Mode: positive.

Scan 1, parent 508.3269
(81.070,14) "C6H9+"
(91.054,10) "C7H7+"
(107.049,41) "C7H7O+"
(109.101,24) "C8H13+"
(121.065,13) "C8H9O+"
(135.068,21) "C8H9NO+•"
(136.076,40) "C8H10NO+"
(140.107,20) "C8H14NO+"
(146.060,43) "C9H8NO+"
(147.068,15) "C9H9NO+•"
(148.076,10) "C9H10NO+"
(159.068,24) "C10H9NO+•"
(173.117,13) "C9H17O3+"
(228.138,76) "C15H18NO+"
(246.149,99) "C15H20NO2+"
(292.155,18) "C16H22NO4+"
(444.275,15) "C26H38NO5+ (loss of C2H8O2)"
(490.317,100) "C28H44NO6+ (loss of H2O)"
What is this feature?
Ion formula probably C28H46NO7+. Retention time: 9.2 min.

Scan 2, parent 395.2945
(81.070,9) "C6H9+"
(93.070,4) "C7H9+"
(95.086,8) "C7H11+"
(105.070,7) "C8H9+"
(107.085,6) "C8H11+"
(121.101,6) "C9H13+"
(131.086,8) "C10H11+"
(139.112,8) "C9H15O+"
(145.101,7) "C11H13+"
(147.117,6) "C11H15+"
(157.101,12) "C12H13+"
(159.117,5) "C12H15+"
(167.107,5) "C10H15O2+"
(171.117,5) "C13H15+"
(213.164,15) "C16H21+ (loss of C11H18O2)"
(251.179,13) "C19H23+ (loss of C8H16O2)"
(377.283,9) "C27H37O+ (loss of H2O)"
(395.295,100) "C27H39O2+ (precursor)"
What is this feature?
Composition C27H39O2+; not identified further. May be an in-source fragment. Retention time: 9.3 min.

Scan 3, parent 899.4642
(81.070,29) "C6H9+"
(85.029,100) "C4H5O2+"
(97.028,50) "C5H5O2+"
(105.070,13) "C8H9+"
(107.086,13) "C8H11+"
(109.028,14) "C6H5O2+"
(111.044,13) "C6H7O2+"
(125.096,14) "C8H13O+"
(127.039,34) "C6H7O3+"
(131.086,13) "C10H11+"
(139.112,13) "C9H15O+"
(145.050,25) "C6H9O4+"
(157.101,22) "C12H13+"
(213.164,38) "C16H21+"
(251.179,17) "C19H23+"
(395.295,32) "C27H39O2+"
(413.305,48) "C27H41O3+"
(899.464,25) "C45H71O18+ (precursor)"
What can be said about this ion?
Composition C45H71O18+; not identified further. Retention time: 9.3 min.

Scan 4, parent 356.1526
(109.052,3)
(110.060,2)
(122.060,3) "C7H8NO+"
(134.060,5) "C8H8NO+"
(135.068,1)
(136.076,4) "C8H10NO+"
(146.060,2) "C9H8NO+"
(148.076,2)
(150.055,2) "C8H8NO2+"
(160.076,1)
(198.022,2)
(216.139,1)
(248.110,1)
(266.120,1)
(294.152,11) "C16H24NO2S+ (loss of CH2O3)"
(320.131,2) "C17H22NO3S+ (loss of 2 H2O)"
(338.142,50) "C17H24NO4S+ (loss of H2O)"
(356.153,100) "C17H26NO5S+ (precursor)"
What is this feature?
C17H26NO5S+ fits the precursor and fragments; [M+H]+ of C17H25NO5S. Structure not assigned. Retention time: 9.3 min.

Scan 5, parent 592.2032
(81.034,2)
(85.028,5) "C4H5O2+"
(103.039,3)
(109.028,2)
(117.033,5) "C8H5O+"
(127.039,4)
(145.028,35) "C9H5O2+"
(149.060,2)
(151.075,8) "C9H11O2+"
(177.055,100) "C10H9O3+"
(255.211,3)
(344.149,21) "C19H22NO5+"
(416.155,3)
What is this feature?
C28H34NO13+; most likely C28H33NO13 as [M+H]+. No structure assigned. Likely class: Organooxygen compounds. Retention time: 9.4 min.

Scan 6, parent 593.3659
(81.070,8) "C6H9+"
(85.028,17) "C4H5O2+"
(91.039,14) "C3H7O3+"
(97.028,12) "C5H5O2+"
(105.070,10) "C8H9+"
(107.086,8) "C8H11+"
(133.101,8) "C10H13+"
(145.101,13) "C11H13+"
(147.117,26) "C11H15+"
(159.117,17) "C12H15+"
(161.133,58) "C12H17+"
(173.132,11) "C13H17+"
(177.055,15) "C10H9O3+"
(178.058,7)
(255.211,100) "C19H27+"
(256.214,14)
(273.221,24) "C19H29O+"
(435.274,39) "C25H39O6+ (loss of C8H14O3)"
What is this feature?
Composition C33H53O9+; not identified further. Likely class: Steroids and steroid derivatives. Retention time: 9.4 min.

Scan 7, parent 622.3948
(84.081,13) "C5H10N+"
(85.029,13) "C4H5O2+"
(126.091,15) "C7H12NO+"
(147.117,21) "C11H15+"
(152.107,30) "C9H14NO+"
(156.102,61) "C8H14NO2+"
(159.117,12) "C12H15+"
(161.133,33) "C12H17+"
(164.107,27) "C10H14NO+"
(176.107,53) "C11H14NO+"
(177.115,13)
(180.102,12) "C10H14NO2+"
(255.211,61) "C19H27+"
(435.274,16) "C25H39O6+ (loss of C9H17NO3)"
(547.350,28) "C31H49NO7+•"
(572.358,100) "C33H50NO7+ (loss of CH6O2)"
(590.369,64) "C33H52NO8+ (loss of CH4O)"
(622.395,60) "C34H56NO9+ (precursor)"
What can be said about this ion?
C34H56NO9+; most likely C34H55NO9 as [M+H]+. No structure assigned. Likely class: Steroids and steroid derivatives. Retention time: 9.4 min.

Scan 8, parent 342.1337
(89.039,3) "C7H5+"
(100.112,5)
(117.034,12) "C8H5O+"
(121.065,3) "C8H9O+"
(137.060,4)
(138.063,2)
(145.028,51) "C9H5O2+ (loss of C10H15NO3)"
(149.060,5) "C9H9O2+ (loss of C10H11NO3)"
(160.052,2)
(175.076,6)
(177.055,100) "C10H9O3+ (loss of C9H11NO2)"
(218.081,5)
(292.105,3)
(342.135,3) "C19H20NO5+ (precursor)"
Identity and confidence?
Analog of N-trans-Feruloyloctopamine (COc1cc(C=CC(=O)NCC(O)c2ccc(O)cc2)ccc1O); mass difference +12.0000, +C. (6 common, 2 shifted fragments) That gives C19H19NO5 ([M+H]+). The link is tentative. Retention time: 9.4 min.

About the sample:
Organism or sample type: Solanum lycopersicum
MS platform: Q Exactive
Sample: material: Roots; extract: methanol-water (1:1); method: Scherzo column, positive ESI, Q Exactive
Study: Tomato Endophyte Positive Mode
Tags: Tomato, Endophyte
